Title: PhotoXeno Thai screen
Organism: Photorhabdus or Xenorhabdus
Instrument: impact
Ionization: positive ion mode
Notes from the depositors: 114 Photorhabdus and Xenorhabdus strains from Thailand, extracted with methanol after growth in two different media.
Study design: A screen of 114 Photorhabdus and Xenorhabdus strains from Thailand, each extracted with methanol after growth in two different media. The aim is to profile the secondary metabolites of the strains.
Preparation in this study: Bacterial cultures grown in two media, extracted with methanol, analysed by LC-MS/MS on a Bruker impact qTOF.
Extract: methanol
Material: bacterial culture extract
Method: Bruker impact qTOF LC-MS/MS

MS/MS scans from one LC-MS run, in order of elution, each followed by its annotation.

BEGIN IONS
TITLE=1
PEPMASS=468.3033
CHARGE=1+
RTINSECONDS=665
95.084 6 C7H11+
98.984 4
124.015 2
155.009 5 C3H8O5P+
173.022 4
175.033 4
216.064 3
257.255 3
296.293 13 C19H38NO+
297.295 2
327.289 100 C20H39O3+
327.341 4
328.293 24
329.296 3
END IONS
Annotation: [M+H]+ of LPE 17:0, C22H46NO7P (rule-based lipid annotation). The spectrum gives chain length, not branching or attachment site.

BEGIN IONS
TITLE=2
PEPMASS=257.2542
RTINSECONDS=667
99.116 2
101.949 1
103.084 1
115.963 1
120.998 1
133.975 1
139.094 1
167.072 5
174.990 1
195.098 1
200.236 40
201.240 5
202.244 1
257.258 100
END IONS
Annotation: Unassigned.

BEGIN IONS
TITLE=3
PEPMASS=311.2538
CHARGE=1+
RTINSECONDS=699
95.083 20 C7H11+
97.063 18 C6H9O+
97.100 23 C7H13+
107.085 22 C8H11+
109.101 12 C8H13+
149.133 17 C11H17+
153.091 23 C9H13O2+
195.138 23 C12H19O2+
209.154 26 C13H21O2+
223.169 26 C14H23O2+ loss of C5H12O
237.185 26 C15H25O2+ loss of C4H10O
265.252 14 C18H33O+ loss of CH2O2
293.247 100 C19H33O2+ loss of H2O
294.250 15
END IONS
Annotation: Ion formula C19H35O3+; adduct and structure open.

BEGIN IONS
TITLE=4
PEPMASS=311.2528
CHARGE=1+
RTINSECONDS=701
95.084 26 C7H11+
97.100 21 C7H13+
107.085 24 C8H11+
109.100 12 C8H13+
111.079 13 C7H11O+
121.100 17 C9H13+
149.132 13 C11H17+
153.090 14 C9H13O2+
195.137 17 C12H19O2+
209.153 28 C13H21O2+
223.170 32 C14H23O2+ loss of C5H12O
237.185 21 C15H25O2+ loss of C4H10O
293.247 100 C19H33O2+ loss of H2O
294.251 17
END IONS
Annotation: Ion formula C19H35O3+; adduct and structure open.

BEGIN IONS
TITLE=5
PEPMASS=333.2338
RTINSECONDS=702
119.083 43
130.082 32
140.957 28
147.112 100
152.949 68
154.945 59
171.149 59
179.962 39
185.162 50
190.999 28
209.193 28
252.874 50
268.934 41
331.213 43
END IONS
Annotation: Unknown.

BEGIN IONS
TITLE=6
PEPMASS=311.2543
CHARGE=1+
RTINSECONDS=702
95.085 42 C7H11+
97.063 21 C6H9O+
97.100 17 C7H13+
107.084 17 C8H11+
109.100 21 C8H13+
121.100 22 C9H13+
153.091 26 C9H13O2+
195.138 37 C12H19O2+
209.153 24 C13H21O2+
223.169 38 C14H23O2+ loss of C5H12O
237.185 35 C15H25O2+ loss of C4H10O
265.253 17 C18H33O+ loss of CH2O2
293.248 100 C19H33O2+ loss of H2O
294.251 30
END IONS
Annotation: Ion formula C19H35O3+; adduct and structure open.

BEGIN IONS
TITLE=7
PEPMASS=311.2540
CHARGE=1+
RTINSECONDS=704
95.084 29 C7H11+
97.063 21 C6H9O+
97.100 21 C7H13+
107.084 26 C8H11+
121.100 22 C9H13+
149.131 20 C11H17+
153.089 18 C9H13O2+
195.138 18 C12H19O2+
209.154 32 C13H21O2+
223.169 33 C14H23O2+ loss of C5H12O
237.185 19 C15H25O2+ loss of C4H10O
265.252 16 C18H33O+ loss of CH2O2
293.247 100 C19H33O2+ loss of H2O
294.251 23
END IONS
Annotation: Ion formula C19H35O3+; adduct and structure open.

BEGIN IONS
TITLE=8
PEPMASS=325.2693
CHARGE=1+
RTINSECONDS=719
95.084 39 C7H11+
97.100 18 C7H13+
107.084 24 C8H11+
109.100 24 C8H13+
111.079 15 C7H11O+
121.101 22 C9H13+
149.132 15 C11H17+
209.154 22 C13H21O2+
223.167 21 C14H23O2+
237.184 22 C15H25O2+ loss of C5H12O
251.201 22 C16H27O2+ loss of C4H10O
307.262 100 C20H35O2+ loss of H2O
308.266 28
323.258 34
END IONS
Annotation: Best ion formula, uncertain: C20H37O3+.

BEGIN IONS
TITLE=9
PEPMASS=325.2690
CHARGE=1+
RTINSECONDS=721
95.084 32 C7H11+
97.063 20 C6H9O+
97.100 18 C7H13+
107.085 23 C8H11+
109.100 19 C8H13+
121.101 21 C9H13+
149.132 21 C11H17+
209.153 17 C13H21O2+
223.168 25 C14H23O2+
237.184 21 C15H25O2+ loss of C5H12O
251.200 18 C16H27O2+ loss of C4H10O
307.263 100 C20H35O2+ loss of H2O
308.266 29
323.257 38
END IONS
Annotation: C20H37O3+; most likely C20H36O3 as [M+H]+. No structure assigned.

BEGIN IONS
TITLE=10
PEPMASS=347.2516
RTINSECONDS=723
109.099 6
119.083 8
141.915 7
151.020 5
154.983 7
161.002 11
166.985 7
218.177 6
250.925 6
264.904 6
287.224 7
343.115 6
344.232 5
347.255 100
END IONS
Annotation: Unknown.

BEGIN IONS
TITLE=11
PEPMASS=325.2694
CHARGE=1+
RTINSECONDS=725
95.084 38 C7H11+
97.100 28 C7H13+
107.084 18 C8H11+
109.100 24 C8H13+
121.100 23 C9H13+
149.132 21 C11H17+
209.154 13 C13H21O2+
223.169 23 C14H23O2+
237.185 25 C15H25O2+ loss of C5H12O
251.200 19 C16H27O2+ loss of C4H10O
279.268 18 C19H35O+ loss of CH2O2
307.262 100 C20H35O2+ loss of H2O
308.266 25
325.273 14 precursor
END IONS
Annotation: Best ion formula, uncertain: C20H37O3+.

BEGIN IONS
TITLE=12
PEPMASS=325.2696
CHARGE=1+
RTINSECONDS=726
95.084 30 C7H11+
97.100 12 C7H13+
107.084 18 C8H11+
109.100 21 C8H13+
121.100 24 C9H13+
149.131 15 C11H17+
209.153 20 C13H21O2+
223.170 17 C14H23O2+
237.185 27 C15H25O2+ loss of C5H12O
251.200 19 C16H27O2+ loss of C4H10O
279.269 10 C19H35O+ loss of CH2O2
307.263 100 C20H35O2+ loss of H2O
308.266 21
325.273 9 precursor
END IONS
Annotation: Level 3: related to the [M+H-H2O]+ ion of Lactobacillic acid, CCCCCCC1CC1CCCCCCCCCC(=O)O, with +CH2O2 (+46.0055 Da). Ion formula C20H37O3+. The scaffold is a hypothesis.

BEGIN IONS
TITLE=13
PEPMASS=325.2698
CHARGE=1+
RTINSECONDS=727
95.084 28 C7H11+
97.064 10 C6H9O+
97.099 17 C7H13+
107.084 14 C8H11+
109.100 14 C8H13+
111.042 11 C6H7O2+
121.100 15 C9H13+
149.132 14 C11H17+
209.153 22 C13H21O2+
223.169 17 C14H23O2+
237.184 21 C15H25O2+ loss of C5H12O
251.200 20 C16H27O2+ loss of C4H10O
307.263 100 C20H35O2+ loss of H2O
308.266 25
END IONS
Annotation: Best ion formula, uncertain: C20H37O3+.

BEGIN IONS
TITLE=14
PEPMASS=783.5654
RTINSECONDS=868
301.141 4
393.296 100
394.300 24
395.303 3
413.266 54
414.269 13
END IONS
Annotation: Unknown.

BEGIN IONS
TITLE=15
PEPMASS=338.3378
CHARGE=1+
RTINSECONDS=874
95.084 56 C7H11+
97.063 48 C6H9O+
97.099 100 C7H13+
100.074 58 C5H10NO+
107.084 26 C8H11+
111.079 34 C7H11O+
111.116 46 C8H15+
114.090 46 C6H12NO+
121.099 37 C9H13+
125.095 28 C8H13O+
125.131 25 C9H17+
135.115 34 C10H15+
149.132 40 C11H17+
338.342 48 precursor
END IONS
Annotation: Lipid FA 22:1 amide (C22H43NO, [M+H]+); chains and positions are not fixed.
